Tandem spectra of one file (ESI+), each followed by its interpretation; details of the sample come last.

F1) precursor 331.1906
>30%: 263.092 / 313.180 [C20H25O3+ loss of H2O] / 331.190 [C20H27O4+ precursor]
5-30%: 81.070 [C6H9+] / 93.070 [C7H9+] / 95.086 [C7H11+] / 105.070 [C8H9+] / 107.086 [C8H11+] / 119.086 [C9H11+] / 121.101 / 131.086 [C10H11+] / 135.081 / 145.101 / 151.076 [C9H11O2+] / 157.102 [C12H13+] / 159.117 [C12H15+] / 169.102 [C13H13+] / 171.117 [C13H15+] / 187.112 [C13H15O+] / 197.133 [C15H17+] / 213.128 [C15H17O+] / 229.122 [C15H17O2+] / 253.160 [C18H21O+ loss of C2H6O3] / 257.154 [C17H21O2+ loss of C3H6O2] / 271.170 [C18H23O2+ loss of C2H4O2] / 285.185 [C19H25O2+ loss of CH2O2] / 295.169 [C20H23O2+ loss of 2 H2O] / 313.144
Result: The ion is C20H27O4+. Eluted at 8.7 min.

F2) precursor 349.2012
>30%: 95.086 [C7H11+] / 107.086 [C8H11+] / 109.065 [C7H9O+] / 109.101 [C8H13+] / 119.086 [C9H11+] / 121.101 / 133.101 / 135.081 / 157.102 [C12H13+] / 159.117 [C12H15+] / 171.117 [C13H15+] / 187.112 [C13H15O+] / 193.086 [C11H13O3+] / 197.133 [C15H17+] / 201.128 [C14H17O+] / 203.107 [C13H15O2+] / 211.148 [C16H19+] / 219.102 [C13H15O3+] / 229.123 [C15H17O2+] / 257.154 [C17H21O2+ loss of C3H8O3] / 271.169 [C18H23O2+ loss of C2H6O3] / 275.165 [C17H23O3+ loss of C3H6O2] / 285.185 [C19H25O2+ loss of CH2O2 + H2O] / 303.196 [C19H27O3+ loss of CH2O2] / 313.180 [C20H25O3+ loss of 2 H2O] / 331.191 [C20H27O4+ loss of H2O] / 349.201 [C20H29O5+ precursor]
5-30%: 175.112 [C12H15O+]
Result: Ion C20H29O5+, likely [M+H]+ of C20H28O5; structure open. Eluted at 8.7 min.

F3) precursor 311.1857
>30%: 101.060 [C5H9O2+] / 129.055 [C6H9O3+] / 181.086 [C10H13O3+]
5-30%: 93.070 [C7H9+] / 107.086 [C8H11+] / 109.065 [C7H9O+] / 111.081 [C7H11O+] / 121.101 / 135.081 / 137.096 [C9H13O+] / 139.112 [C9H15O+] / 145.101 / 147.117 [C11H15+] / 163.076 [C10H11O2+] / 165.091 [C10H13O2+] / 165.128 [C11H17O+] / 167.086 [C13H11+] / 179.070 [C10H11O3+] / 191.107 [C12H15O2+] / 223.097 [C12H15O4+ loss of C5H12O] / 233.118 [C14H17O3+ loss of C3H10O2] / 233.154 [C15H21O2+ loss of C2H6O3] / 251.128 [C14H19O4+ loss of C3H8O] / 251.165 [C15H23O3+ loss of C2H4O2] / 261.149 [C16H21O3+ loss of CH6O2] / 275.165 [C17H23O3+ loss of 2 H2O] / 279.159 [C16H23O4+ loss of CH4O] / 293.176 [C17H25O4+ loss of H2O]
Result: The ion is C17H27O5+. Eluted at 8.8 min.

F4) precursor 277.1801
>30%: 121.029 [C7H5O2+] / 137.060 [C8H9O2+] / 151.076 [C9H11O2+] / 171.138 [C10H19O2+] / 199.112 [C14H15O+ loss of C3H10O2] / 201.128 [C14H17O+ loss of C3H8O2] / 217.122 [C14H17O2+ loss of C3H8O] / 259.169 [C17H23O2+ loss of H2O] / 277.180 [C17H25O3+ precursor]
5-30%: 81.034 [C5H5O+] / 81.070 [C6H9+] / 95.086 [C7H11+] / 105.070 [C8H9+] / 107.086 [C8H11+] / 109.065 [C7H9O+] / 111.044 [C6H7O2+] / 119.086 [C9H11+] / 123.080 [C8H11O+] / 133.101 / 157.102 [C12H13+] / 161.097 [C11H13O+] / 171.117 [C13H15+] / 175.112 [C12H15O+] / 203.106 [C13H15O2+ loss of C4H10O] / 227.106 / 231.138 [C15H19O2+ loss of C2H6O] / 245.117 / 259.133
Result: The ion is C17H25O3+. Eluted at 8.7 min.

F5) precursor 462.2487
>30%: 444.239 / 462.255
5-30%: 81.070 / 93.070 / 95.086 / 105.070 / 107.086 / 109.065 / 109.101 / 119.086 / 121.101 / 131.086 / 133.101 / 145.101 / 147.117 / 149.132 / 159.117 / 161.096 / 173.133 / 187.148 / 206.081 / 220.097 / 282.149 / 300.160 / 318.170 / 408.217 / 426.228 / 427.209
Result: No annotation. Eluted at 8.7 min.

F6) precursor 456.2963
>30%: 91.054 [C7H7+] / 93.070 [C7H9+] / 95.049 [C6H7O+] / 95.086 [C7H11+] / 97.065 [C6H9O+] / 105.070 [C8H9+] / 107.086 [C8H11+] / 109.065 [C7H9O+] / 109.101 [C8H13+] / 119.086 [C9H11+] / 121.065 [C8H9O+] / 121.101 / 123.081 [C8H11O+] / 125.060 [C7H9O2+] / 131.086 [C10H11+] / 133.101 / 135.080 / 137.096 [C9H13O+] / 145.101 / 149.096 [C10H13O+] / 151.076 [C9H11O2+] / 161.133 [C12H17+] / 169.086 [C9H13O3+] / 177.091 [C11H13O2+] / 195.102 [C11H15O3+] / 213.112 [C11H17O4+] / 385.239 / 403.252
Result: Ion C24H42NO7+, likely [M+NH4]+ of C24H38O7; structure open. Eluted at 8.8 min.

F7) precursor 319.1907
>30%: 107.086 [C8H11+] / 259.133 [C16H19O3+ loss of C3H8O] / 273.183 / 301.180 [C19H25O3+ loss of H2O] / 319.190 [C19H27O4+ precursor]
5-30%: 81.070 [C6H9+] / 95.086 [C7H11+] / 109.065 [C7H9O+] / 109.101 [C8H13+] / 119.086 [C9H11+] / 121.101 / 133.101 / 145.101 / 157.101 [C12H13+] / 159.117 [C12H15+] / 171.117 [C13H15+] / 173.096 [C12H13O+] / 175.112 [C12H15O+] / 185.133 [C14H17+] / 199.112 [C14H15O+] / 213.128 [C15H17O+] / 227.143 [C16H19O+ loss of C3H8O3] / 241.123 [C16H17O2+ loss of C3H10O2] / 255.176 [C18H23O+ loss of CH2O2 + H2O] / 259.169 [C17H23O2+ loss of C2H4O2] / 273.149 [C17H21O3+ loss of C2H6O] / 283.170 [C19H23O2+ loss of 2 H2O] / 301.144
Result: The ion is C19H27O4+. Eluted at 8.7 min.

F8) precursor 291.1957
>30%: 97.065 [C6H9O+] / 123.117 [C9H15+] / 273.185 [C18H25O2+ loss of H2O] / 291.196 [C18H27O3+ precursor]
5-30%: 79.054 [C6H7+] / 81.070 [C6H9+] / 107.086 [C8H11+] / 119.086 [C9H11+] / 121.101 / 133.101 / 135.081 / 137.096 [C9H13O+] / 145.101 / 157.102 [C12H13+] / 159.117 [C12H15+] / 171.117 [C13H15+] / 173.133 [C13H17+] / 175.112 [C12H15O+] / 185.133 [C14H17+] / 189.128 [C13H17O+] / 213.128 [C15H17O+ loss of C3H10O2] / 215.144 [C15H19O+ loss of C3H8O2] / 217.122 [C14H17O2+ loss of C4H10O] / 231.139 [C15H19O2+ loss of C3H8O] / 233.154 [C15H21O2+ loss of C3H6O] / 245.154 [C16H21O2+ loss of C2H6O] / 255.175 [C18H23O+ loss of 2 H2O] / 273.149
Result: The ion is C18H27O3+. Eluted at 8.8 min.

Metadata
Source given for the study: Ocean Environmental Samples
MS platform: Q Exactive
Method: Q Exactive
Dataset: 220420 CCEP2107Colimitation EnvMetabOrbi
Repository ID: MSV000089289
